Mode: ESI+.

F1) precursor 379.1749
INTENSE, 33-100%	379.1750 [C20H27O7+ precursor],361.1658 [C20H25O6+ loss of H2O],315.1588 [C19H23O4+ loss of CH2O2 + H2O],343.1544 [C20H23O5+ loss of 2 H2O],297.1482 [C19H21O3+ loss of CH6O4],361.1276
MODERATE, 8-33%	315.1217 [C18H19O5+ loss of C2H8O2],255.1381 [C17H19O2+],287.1274 [C17H19O4+ loss of C3H8O3],269.1512
Annotation?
Ion C20H27O7+, likely [M+H]+ of C20H26O7; structure open. Retention 5.5 min.

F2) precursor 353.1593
INTENSE, 33-100%	289.1431 [C17H21O4+ loss of CH2O2 + H2O],335.1486 [C18H23O6+ loss of H2O],353.1583 [C18H25O7+ precursor],317.1384 [C18H21O5+ loss of 2 H2O],271.1326 [C17H19O3+ loss of CH6O4],243.1384 [C16H19O2+],307.1533 [C17H23O5+ loss of CH2O2],229.1227 [C15H17O2+],159.1172 [C12H15+],261.1495 [C16H21O3+ loss of C2H4O4]
Identity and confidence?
Ion C18H25O7+, likely [M+H]+ of C18H24O7; structure open. Retention 5.5 min.

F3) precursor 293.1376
INTENSE, 33-100%	293.1375 [C16H21O5+ precursor],275.1286 [C16H19O4+ loss of H2O]
MODERATE, 8-33%	247.1323 [C15H19O3+ loss of CH2O2],229.1225 [C15H17O2+ loss of CH2O2 + H2O],187.1117 [C13H15O+],201.1279 [C14H17O+ loss of C2H4O4],233.1167 [C14H17O3+ loss of C2H4O2],173.0964 [C12H13O+],133.1010 [C10H13+],119.0855 [C9H11+]
Annotation?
The ion is C16H21O5+. Retention 5.6 min.

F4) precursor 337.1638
INTENSE, 33-100%	319.1540 [C18H23O5+ loss of H2O],337.1634 [C18H25O6+ precursor],273.1483 [C17H21O3+ loss of CH2O2 + H2O],291.1588 [C17H23O4+ loss of CH2O2],301.1426 [C18H21O4+ loss of 2 H2O]
MODERATE, 8-33%	147.0805 [C10H11O+],255.1376 [C17H19O2+ loss of CH6O4],245.1538 [C16H21O2+ loss of C2H4O4],231.1376 [C15H19O2+],193.0865 [C11H13O3+]
Annotation?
The ion is C18H25O6+. Retention 5.6 min.

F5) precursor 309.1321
INTENSE, 33-100%	309.1317 [C16H21O6+ precursor],155.0705 [C8H11O3+],291.1223 [C16H19O5+ loss of H2O],291.1591,245.1170 [C15H17O3+ loss of CH2O2 + H2O],263.1275 [C15H19O4+ loss of CH2O2],217.1225 [C14H17O2+ loss of C2H4O4],273.1483,159.1170 [C12H15+],245.1534
Annotation?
The ion is C16H21O6+. Retention 5.6 min.

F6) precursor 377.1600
INTENSE, 33-100%	377.1586 [C20H25O7+ precursor],359.1488 [C20H23O6+ loss of H2O],313.1426 [C19H21O4+ loss of CH2O2 + H2O]
MODERATE, 8-33%	331.1541 [C19H23O5+ loss of CH2O2],359.1875,285.1483 [C18H21O3+ loss of C2H4O4],341.1378 [C20H21O5+ loss of 2 H2O],267.1377 [C18H19O2+],225.1275 [C16H17O+],313.1791
Which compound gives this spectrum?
The ion is C20H25O7+. Retention 5.6 min.

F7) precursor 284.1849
INTENSE, 33-100%	81.0700 [C6H9+],148.0605 [C5H10NO4+]
MODERATE, 8-33%	95.0855 [C7H11+],130.0499 [C5H8NO3+],84.0445 [C4H6NO+],137.1325 [C10H17+],102.0550 [C4H8NO2+]
FAINT, 0-8%	79.0544 [C6H7+]
What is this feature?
[M]+, C15H26NO4, CC(C)=CCCC(C)=CC[NH2+]C(CCC(=O)O)C(=O)O, N-geranyl-L-glutamic acid [level 2] Regioisomers cannot be ruled out by MS2. (Carboxylic acids and derivatives). Retention 5.7 min.

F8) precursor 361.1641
INTENSE, 33-100%	361.1635 [C20H25O6+ precursor]
MODERATE, 8-33%	343.1545 [C20H23O5+ loss of H2O],297.1480 [C19H21O3+ loss of CH2O2 + H2O],315.1589 [C19H23O4+ loss of CH2O2],325.1432 [C20H21O4+ loss of 2 H2O],317.1356,269.1539 [C18H21O2+ loss of C2H4O4],255.1376 [C17H19O2+]
FAINT, 0-8%	343.1929,273.1472
What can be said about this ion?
The ion is C20H25O6+. Retention 5.7 min.

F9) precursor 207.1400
INTENSE, 33-100%	207.1380 [C13H19O2+ precursor],149.0962 [C10H13O+ loss of C3H6O]
MODERATE, 8-33%	189.1275 [C13H17O+ loss of H2O],161.1325 [C12H17+ loss of CH2O2],147.1168 [C11H15+ loss of C2H4O2],189.0546
FAINT, 0-8%	119.0857 [C9H11+ loss of C4H8O2],161.0963 [C11H13O+ loss of C2H6O],165.1272 [C11H17O+ loss of C2H2O],105.0698 [C8H9+]
Identity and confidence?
The ion is C13H19O2+. Retention 5.8 min.

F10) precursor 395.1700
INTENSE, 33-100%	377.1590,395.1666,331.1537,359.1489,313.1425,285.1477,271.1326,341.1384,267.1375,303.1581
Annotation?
Not annotated. Retention 5.8 min.

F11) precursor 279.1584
INTENSE, 33-100%	279.1587 [C16H23O4+ precursor],137.0597 [C8H9O2+]
MODERATE, 8-33%	261.1483 [C16H21O3+ loss of H2O],175.1116 [C12H15O+],193.1222 [C12H17O2+ loss of C4H6O2],219.1377 [C14H19O2+ loss of C2H4O2],233.1536 [C15H21O2+ loss of CH2O2],243.1378 [C16H19O2+ loss of 2 H2O],177.0910 [C11H13O2+],187.1115 [C13H15O+ loss of C3H8O3]
Identity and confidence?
The ion is C16H23O4+. Retention 5.8 min.

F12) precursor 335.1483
INTENSE, 33-100%	335.1478 [C18H23O6+ precursor],317.1383 [C18H21O5+ loss of H2O],289.1436 [C17H21O4+ loss of CH2O2],243.1372 [C16H19O2+ loss of C2H4O4]
MODERATE, 8-33%	271.1330 [C17H19O3+ loss of CH2O2 + H2O],317.1752,229.1225 [C15H17O2+],299.1275 [C18H19O4+ loss of 2 H2O],271.1690,299.1637
What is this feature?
The ion is C18H23O6+. Retention 5.8 min.

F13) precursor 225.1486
INTENSE, 33-100%	225.1486 [C13H21O3+ precursor],207.1382 [C13H19O2+ loss of H2O],123.0805 [C8H11O+],179.1070 [C11H15O2+ loss of C2H6O]
MODERATE, 8-33%	143.1180,125.0598 [C7H9O2+],123.1167 [C9H15+],151.0756 [C9H11O2+ loss of C4H10O],165.0909 [C10H13O2+ loss of C3H8O],169.0860 [C9H13O3+ loss of C4H8]
Annotation?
Ion C13H21O3+, likely [M+H]+ of C13H20O3; structure open. Retention 5.8 min.

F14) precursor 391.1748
INTENSE, 33-100%	149.0234 [C8H5O3+],391.1744 [C21H27O7+ precursor]
MODERATE, 8-33%	373.1653 [C21H25O6+ loss of H2O],327.1588 [C20H23O4+ loss of CH2O2 + H2O],309.1480 [C20H21O3+ loss of CH6O4],355.1538 [C21H23O5+ loss of 2 H2O],105.0698 [C8H9+],299.1631,345.1690 [C20H25O5+ loss of CH2O2],373.1263
Which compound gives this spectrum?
The ion is C21H27O7+. Retention 5.9 min.

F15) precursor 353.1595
INTENSE, 33-100%	335.1491 [C18H23O6+ loss of H2O],353.1590 [C18H25O7+ precursor],289.1432 [C17H21O4+ loss of CH2O2 + H2O],271.1328 [C17H19O3+ loss of CH6O4],317.1387 [C18H21O5+ loss of 2 H2O],243.1383 [C16H19O2+],307.1519,229.1230 [C15H17O2+],187.1114 [C13H15O+],261.1476
What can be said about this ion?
Ion C18H25O7+, likely [M+H]+ of C18H24O7; structure open. Retention 5.9 min.

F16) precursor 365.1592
INTENSE, 33-100%	365.1580 [C19H25O7+ precursor],301.1425 [C18H21O4+ loss of CH2O2 + H2O],347.1490 [C19H23O6+ loss of H2O],319.1538 [C18H23O5+ loss of CH2O2],283.1323 [C18H19O3+ loss of CH6O4],329.1381 [C19H21O5+ loss of 2 H2O],347.1862,329.1750,255.1387 [C17H19O2+]
MODERATE, 8-33%	273.1483 [C17H21O3+ loss of C2H4O4]
Which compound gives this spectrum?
Ion C19H25O7+, likely [M+H]+ of C19H24O7; structure open. Retention 5.9 min.

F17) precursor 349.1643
INTENSE, 33-100%	349.1644 [C19H25O6+ precursor],331.1539 [C19H23O5+ loss of H2O],285.1479 [C18H21O3+ loss of CH2O2 + H2O],303.1586 [C18H23O4+ loss of CH2O2],313.1425 [C19H21O4+ loss of 2 H2O]
MODERATE, 8-33%	257.1537 [C17H21O2+ loss of C2H4O4],267.1375 [C18H19O2+ loss of CH6O4],239.1437 [C17H19O+],331.1908,145.1010 [C11H13+]
Best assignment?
The ion is C19H25O6+. Retention 5.9 min.

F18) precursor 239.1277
INTENSE, 33-100%	239.1274 [C13H19O4+ precursor],193.1221 [C12H17O2+ loss of CH2O2],221.1173 [C13H17O3+ loss of H2O]
MODERATE, 8-33%	175.1118 [C12H15O+ loss of CH2O2 + H2O],197.1172 [C11H17O3+ loss of C2H2O],107.0855 [C8H11+],193.0859 [C11H13O3+ loss of C2H6O],179.1071 [C11H15O2+ loss of C2H4O2],137.0596 [C8H9O2+],133.1010 [C10H13+]
Identity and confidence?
Ion C13H19O4+, likely [M+H]+ of C13H18O4; structure open. Retention 5.9 min.

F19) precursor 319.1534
INTENSE, 33-100%	319.1537 [C18H23O5+ precursor],301.1433 [C18H21O4+ loss of H2O],273.1487 [C17H21O3+ loss of CH2O2]
MODERATE, 8-33%	301.1797,255.1374 [C17H19O2+ loss of CH2O2 + H2O],171.1169 [C13H15+],213.1279 [C15H17O+],227.1430 [C16H19O+ loss of C2H4O4],157.1014 [C12H13+],185.1326 [C14H17+]
Which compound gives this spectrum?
The ion is C18H23O5+. Retention 6.0 min.

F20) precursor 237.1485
INTENSE, 33-100%	237.1487 [C14H21O3+ precursor]
MODERATE, 8-33%	159.1170 [C12H15+ loss of C2H6O3],181.0860 [C10H13O3+ loss of C4H8],219.1381 [C14H19O2+ loss of H2O],177.1275 [C12H17O+ loss of C2H4O2],163.0754 [C10H11O2+ loss of C4H10O]
FAINT, 0-8%	137.0599 [C8H9O2+],135.0806 [C9H11O+],109.0649 [C7H9O+],121.0648 [C8H9O+]
Which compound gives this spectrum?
Ion C14H21O3+, likely [M+H]+ of C14H20O3; structure open. Retention 6.0 min.

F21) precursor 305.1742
INTENSE, 33-100%	305.1745 [C18H25O4+ precursor],287.1642 [C18H23O3+ loss of H2O]
MODERATE, 8-33%	259.1319,221.1181 [C13H17O3+ loss of C5H8O],287.1282,203.1066 [C13H15O2+],187.1121 [C13H15O+],245.1541 [C16H21O2+ loss of C2H4O2],259.1688 [C17H23O2+ loss of CH2O2],227.1432 [C16H19O+ loss of C2H6O3]
Annotation?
The ion is C18H25O4+. Retention 6.1 min.

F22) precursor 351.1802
INTENSE, 33-100%	351.1803 [C19H27O6+ precursor],333.1701 [C19H25O5+ loss of H2O],287.1641 [C18H23O3+ loss of CH2O2 + H2O],333.1326,315.1589 [C19H23O4+ loss of 2 H2O],287.1278 [C17H19O4+ loss of C2H8O2],269.1535 [C18H21O2+ loss of CH6O4],305.1375 [C17H21O5+ loss of C2H6O],259.1334 [C16H19O3+ loss of C3H8O3],305.1737
Best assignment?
Ion C19H27O6+, likely [M+H]+ of C19H26O6; structure open. Retention 6.1 min.

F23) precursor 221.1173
INTENSE, 33-100%	221.1170 [C13H17O3+ precursor],161.0963 [C11H13O+ loss of C2H4O2],193.1223 [C12H17O2+ loss of CO]
MODERATE, 8-33%	179.1068 [C11H15O2+ loss of C2H2O],163.0755 [C10H11O2+ loss of C3H6O],137.0961 [C9H13O+ loss of C4H4O2],133.1014 [C10H13+ loss of C3H4O3],175.1123 [C12H15O+ loss of CH2O2],203.1042,175.0755 [C11H11O2+ loss of C2H6O]
Best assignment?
The ion is C13H17O3+. Retention 6.1 min.

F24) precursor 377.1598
INTENSE, 33-100%	377.1580 [C20H25O7+ precursor],129.0548 [C6H9O3+],167.1433 [C11H19O+],239.1643,359.1492 [C20H23O6+ loss of H2O]
MODERATE, 8-33%	313.1434 [C19H21O4+ loss of CH2O2 + H2O],331.1544 [C19H23O5+ loss of CH2O2],315.1588 [C19H23O4+ loss of CH2O3],83.0495 [C5H7O+],285.1486 [C18H21O3+ loss of C2H4O4]
Best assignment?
The ion is C20H25O7+. Retention 6.1 min.

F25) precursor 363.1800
INTENSE, 33-100%	363.1797 [C20H27O6+ precursor],345.1705 [C20H25O5+ loss of H2O],299.1638 [C19H23O3+ loss of CH2O2 + H2O]
MODERATE, 8-33%	317.1748 [C19H25O4+ loss of CH2O2],327.1591 [C20H23O4+ loss of 2 H2O],271.1691 [C18H23O2+ loss of C2H4O4],345.1326,257.1536 [C17H21O2+],317.1387 [C18H21O5+ loss of C2H6O],299.1271 [C18H19O4+ loss of C2H8O2]
What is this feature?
Ion C20H27O6+, likely [M+H]+ of C20H26O6; structure open. Retention 6.2 min.

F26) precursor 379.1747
INTENSE, 33-100%	379.1737 [C20H27O7+ precursor],361.1645 [C20H25O6+ loss of H2O],343.1548 [C20H23O5+ loss of 2 H2O],315.1583 [C19H23O4+ loss of CH2O2 + H2O]
MODERATE, 8-33%	333.1697 [C19H25O5+ loss of CH2O2],297.1479 [C19H21O3+ loss of CH6O4],287.1635 [C18H23O3+ loss of C2H4O4],255.1381 [C17H19O2+],269.1529 [C18H21O2+],161.0960 [C11H13O+]
What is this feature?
Ion C20H27O7+, likely [M+H]+ of C20H26O7; structure open. Retention 6.2 min.

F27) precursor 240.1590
INTENSE, 33-100%	240.1591 [C13H22NO3+ precursor]
MODERATE, 8-33%	222.1490 [C13H20NO2+ loss of H2O],194.1538 [C12H20NO+ loss of CH2O2]
FAINT, 0-8%	196.1697 [C12H22NO+ loss of CO2],212.1650 [C12H22NO2+ loss of CO],124.1120 [C8H14N+],98.0963 [C6H12N+],176.1434 [C12H18N+ loss of CH2O2 + H2O],95.0854 [C7H11+],100.0756 [C5H10NO+]
What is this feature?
The ion is C13H22NO3+. Retention 6.2 min.

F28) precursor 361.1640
INTENSE, 33-100%	361.1635 [C20H25O6+ precursor]
MODERATE, 8-33%	343.1545 [C20H23O5+ loss of H2O],315.1591 [C19H23O4+ loss of CH2O2],297.1482 [C19H21O3+ loss of CH2O2 + H2O],269.1535 [C18H21O2+ loss of C2H4O4],301.1428 [C18H21O4+ loss of C2H4O2],315.1954,325.1433 [C20H21O4+ loss of 2 H2O],197.1327 [C15H17+],107.0856 [C8H11+]
Which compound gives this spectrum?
The ion is C20H25O6+. Retention 6.3 min.

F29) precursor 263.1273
INTENSE, 33-100%	217.1225 [C14H17O2+ loss of CH2O2],151.0754 [C9H11O2+],263.1270 [C15H19O4+ precursor]
MODERATE, 8-33%	135.0805 [C9H11O+],235.1325 [C14H19O3+ loss of CO],189.1274 [C13H17O+ loss of C2H2O3],121.0648 [C8H9O+],105.0699 [C8H9+],175.1119 [C12H15O+ loss of C3H4O3],193.1222 [C12H17O2+ loss of C3H2O2]
Annotation?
The ion is C15H19O4+. Retention 6.3 min.

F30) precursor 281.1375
INTENSE, 33-100%	281.1380 [C15H21O5+ precursor],217.1226 [C14H17O2+ loss of CH2O2 + H2O],263.1274 [C15H19O4+ loss of H2O],151.0754 [C9H11O2+],235.1327 [C14H19O3+ loss of CH2O2]
MODERATE, 8-33%	135.0805 [C9H11O+],189.1275 [C13H17O+ loss of C2H4O4],175.1121 [C12H15O+],105.0698 [C8H9+],193.1222 [C12H17O2+ loss of C3H4O3]
Best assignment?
Ion C15H21O5+, likely [M+H]+ of C15H20O5; structure open. Retention 6.3 min.

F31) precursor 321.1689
INTENSE, 33-100%	321.1688 [C18H25O5+ precursor],303.1585 [C18H23O4+ loss of H2O],257.1534 [C17H21O2+ loss of CH2O2 + H2O],261.1484 [C16H21O3+ loss of C2H4O2],285.1482 [C18H21O3+ loss of 2 H2O],275.1641 [C17H23O3+ loss of CH2O2]
MODERATE, 8-33%	303.1224,243.1376 [C16H19O2+ loss of C2H6O3],215.1427 [C15H19O+],175.1118 [C12H15O+]
What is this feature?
The ion is C18H25O5+. Retention 6.3 min.

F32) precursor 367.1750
INTENSE, 33-100%	349.1643 [C19H25O6+ loss of H2O],367.1749 [C19H27O7+ precursor],303.1583 [C18H23O4+ loss of CH2O2 + H2O],285.1479 [C18H21O3+ loss of CH6O4],331.1537 [C19H23O5+ loss of 2 H2O],257.1539 [C17H21O2+],321.1701 [C18H25O5+ loss of CH2O2],157.1010 [C12H13+],243.1380 [C16H19O2+],107.0856 [C8H11+]
Best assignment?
The ion is C19H27O7+. Retention 6.5 min.

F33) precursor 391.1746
INTENSE, 33-100%	149.0234 [C8H5O3+],391.1735 [C21H27O7+ precursor]
MODERATE, 8-33%	373.1622,327.1584 [C20H23O4+ loss of CH2O2 + H2O],345.1702 [C20H25O5+ loss of CH2O2],281.1523,167.0340 [C8H7O4+],373.2102,299.1629,355.1540 [C21H23O5+ loss of 2 H2O]
Which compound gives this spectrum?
Ion C21H27O7+, likely [M+H]+ of C21H26O7; structure open. Retention 6.5 min.

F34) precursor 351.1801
INTENSE, 33-100%	333.1691 [C19H25O5+ loss of H2O],351.1797 [C19H27O6+ precursor],287.1636 [C18H23O3+ loss of CH2O2 + H2O],315.1583 [C19H23O4+ loss of 2 H2O],305.1742 [C18H25O4+ loss of CH2O2],269.1537 [C18H21O2+ loss of CH6O4],259.1688 [C17H23O2+ loss of C2H4O4],305.1375 [C17H21O5+ loss of C2H6O],107.0855 [C8H11+],185.1325 [C14H17+]
What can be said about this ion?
Ion C19H27O6+, likely [M+H]+ of C19H26O6; structure open. Retention 6.5 min.

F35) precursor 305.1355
INTENSE, 33-100%	305.1356 [C15H22NaO5+ precursor]
MODERATE, 8-33%	177.0886 [C9H14NaO2+],247.0941 [C12H16NaO4+ loss of C3H6O]
FAINT, 0-8%	113.0961 [C7H13O+],287.1638,155.1067 [C9H15O2+],287.1270,259.1687,97.0647 [C6H9O+],245.1533
What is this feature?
Ion C15H22NaO5+, likely [M+Na]+ of C15H22O5; structure open. Retention 6.5 min.

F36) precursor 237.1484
INTENSE, 33-100%	237.1486 [C14H21O3+ precursor]
MODERATE, 8-33%	159.1170 [C12H15+ loss of C2H6O3],181.0859 [C10H13O3+ loss of C4H8],219.1381 [C14H19O2+ loss of H2O],177.1273 [C12H17O+ loss of C2H4O2],163.0755 [C10H11O2+ loss of C4H10O]
FAINT, 0-8%	121.0648 [C8H9O+],135.0804 [C9H11O+],137.0598 [C8H9O2+],109.0648 [C7H9O+]
Identity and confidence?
Ion C14H21O3+, likely [M+H]+ of C14H20O3; structure open. Retention 6.5 min.

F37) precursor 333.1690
INTENSE, 33-100%	333.1686 [C19H25O5+ precursor],315.1590 [C19H23O4+ loss of H2O]
MODERATE, 8-33%	287.1635 [C18H23O3+ loss of CH2O2],297.1482 [C19H21O3+ loss of 2 H2O],269.1533 [C18H21O2+ loss of CH2O2 + H2O],315.1219,213.1279 [C15H17O+],173.0965 [C12H13O+],227.1429 [C16H19O+],199.1123 [C14H15O+]
Best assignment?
The ion is C19H25O5+. Retention 6.5 min.

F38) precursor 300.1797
INTENSE, 33-100%	155.1067 [C9H15O2+],283.1535 [C15H23O5+ loss of NH3]
MODERATE, 8-33%	113.0961 [C7H13O+],265.1432 [C15H21O4+ loss of H2O + NH3],223.1331 [C13H19O3+ loss of C2H7NO2],97.0648 [C6H9O+],225.1124 [C12H17O4+ loss of C3H9NO],181.0860 [C10H13O3+]
FAINT, 0-8%	95.0855 [C7H11+],181.1220
Best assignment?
Ion C15H26NO5+, likely [M+NH4]+ of C15H22O5; structure open. Retention 6.5 min.

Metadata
Source given for the study: environmental samples
Acquired on: Q Exactive
Material: seawater dissolved organic matter
Extract: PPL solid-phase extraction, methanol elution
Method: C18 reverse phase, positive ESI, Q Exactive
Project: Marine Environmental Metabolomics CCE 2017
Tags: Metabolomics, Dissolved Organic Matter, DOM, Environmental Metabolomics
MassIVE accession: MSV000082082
